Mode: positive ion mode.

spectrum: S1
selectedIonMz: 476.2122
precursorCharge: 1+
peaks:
  69.034: 19.9  # C4H5O+
  85.029: 17.5  # C4H5O2+
  87.045: 36.2  # C4H7O2+
  97.029: 44.7  # C5H5O2+
  115.039: 98.3  # C5H7O3+
  133.050: 100.0  # C5H9O4+
  145.050: 10.8  # C6H9O4+
  150.076: 11.4  # C5H12NO4+
  165.091: 48.5  # C10H13O2+
  398.094: 9.9
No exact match. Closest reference: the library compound, CC(C)=CCc1cc(OC2OC(COC3OCC(O)(CO)C3O)C(O)C(O)C2O)ccc1O ([M+NH4]+ 490.2283), shifted by -14.0157 (-CH2). That gives C21H30O11 ([M+NH4]+). The formula is firmer than the structure. Retention time: 4.8 min.

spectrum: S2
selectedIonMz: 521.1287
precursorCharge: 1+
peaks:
  325.071: 40.6  # C18H13O6+ (C6H12O7 lost)
  355.081: 100.0  # C19H15O7+ (C5H10O6 lost)
  379.081: 26.4  # C21H15O7+ (C3H10O6 lost)
  383.076: 96.3  # C20H15O8+ (C4H10O5 lost)
  401.087: 60.4  # C20H17O9+ (C4H8O4 lost)
  439.101: 43.7  # C23H19O9+ (CH6O4 lost)
  457.113: 58.3  # C23H21O10+ (CH2O2 + H2O lost)
  485.106: 43.8  # C24H21O11+ (2 H2O lost)
  503.115: 43.3
  521.128: 32.6  # C24H25O13+ (precursor)
Ion C24H25O13+, likely [M+H]+ of C24H24O13; structure open. Confidence 0.98. Retention time: 4.9 min.

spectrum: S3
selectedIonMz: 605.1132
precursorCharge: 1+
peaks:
  271.060: 16.6  # C15H11O5+
  283.060: 20.4  # C16H11O5+
  337.070: 42.9  # C19H13O6+
  361.070: 20.5  # C21H13O6+
  379.081: 43.5  # C21H15O7+
  439.103: 34.6  # C23H19O9+ (C4H6O7 lost)
  465.081: 20.6  # C24H17O10+ (C3H8O6 lost)
  483.092: 17.7  # C24H19O11+ (C3H6O5 lost)
  587.103: 26.0  # C27H23O15+ (H2O lost)
  605.113: 100.0  # C27H25O16+ (precursor)
Tentative composition C27H25O16+. Confidence 0.84. Retention time: 5.0 min.

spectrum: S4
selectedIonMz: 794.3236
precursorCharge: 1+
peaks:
  167.070: 26.5  # C9H11O3+
  181.049: 51.7  # C9H9O4+
  191.070: 100.0  # C11H11O3+
  219.102: 9.3  # C13H15O3+
  233.080: 10.0  # C13H13O4+
  235.097: 8.7  # C13H15O4+
  263.091: 36.2  # C14H15O5+
  357.132: 12.3  # C20H21O6+
  385.127: 27.0  # C21H21O7+
  417.154: 38.9  # C22H25O8+
Ion C38H52NO17+, likely [M+NH4]+ of C38H48O17; structure open. Confidence 0.93. Retention time: 5.0 min.

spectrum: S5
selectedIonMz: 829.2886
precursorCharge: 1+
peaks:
  205.047: 10.3  # C9H10NaO4+
  249.074: 5.7  # C11H14NaO5+
  381.115: 10.1  # C16H22NaO9+
  393.117: 4.6
  395.131: 15.2  # C17H24NaO9+
  440.144: 10.5  # C22H25NaO8+•
  577.187: 7.7  # C26H34NaO13+
  667.237: 41.3  # C33H40NaO13+ (C6H10O5 lost)
  747.513: 4.2
  829.288: 100.0  # C39H50NaO18+ (precursor)
Ion C39H50NaO18+, likely [M+Na]+ of C39H50O18; structure open. Confidence 0.95. Retention time: 5.0 min.
Candidates for C39H50O18 [M+Na]+, with the chance of each: COc1cc(C2OCC3C(c4cc(OC)c(OC(CO)C(O)c5cc(OC)c(OC6OC(CO)C(O)C(O)C6O)c(OC)c5)c(OC)c4)OCC23)cc(OC)c1O 29%; COc1cc(C(O)C(CO)Oc2c(OC)cc(C3OCC4C(c5cc(OC)c(OC6OC(CO)C(O)C(O)C6O)c(OC)c5)OCC34)cc2OC)cc(OC)c1O 7%; COc1cc(C2OCC3C(c4cc(OC)c(OC(CO)C(O)c5ccc(OC)c(OC6OC(CO)C(O)C(O)C6O)c5OC)c(OC)c4)OCC23)cc(OC)c1O (in silico) 3%; other 61%

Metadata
Organism: Cytisus scoparius
Mass spectrometer: Orbitrap Fusion
Study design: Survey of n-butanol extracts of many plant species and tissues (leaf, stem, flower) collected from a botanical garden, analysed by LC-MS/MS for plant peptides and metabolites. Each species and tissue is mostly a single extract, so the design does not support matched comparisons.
Setting: botanical garden, adult live plants
Dataset: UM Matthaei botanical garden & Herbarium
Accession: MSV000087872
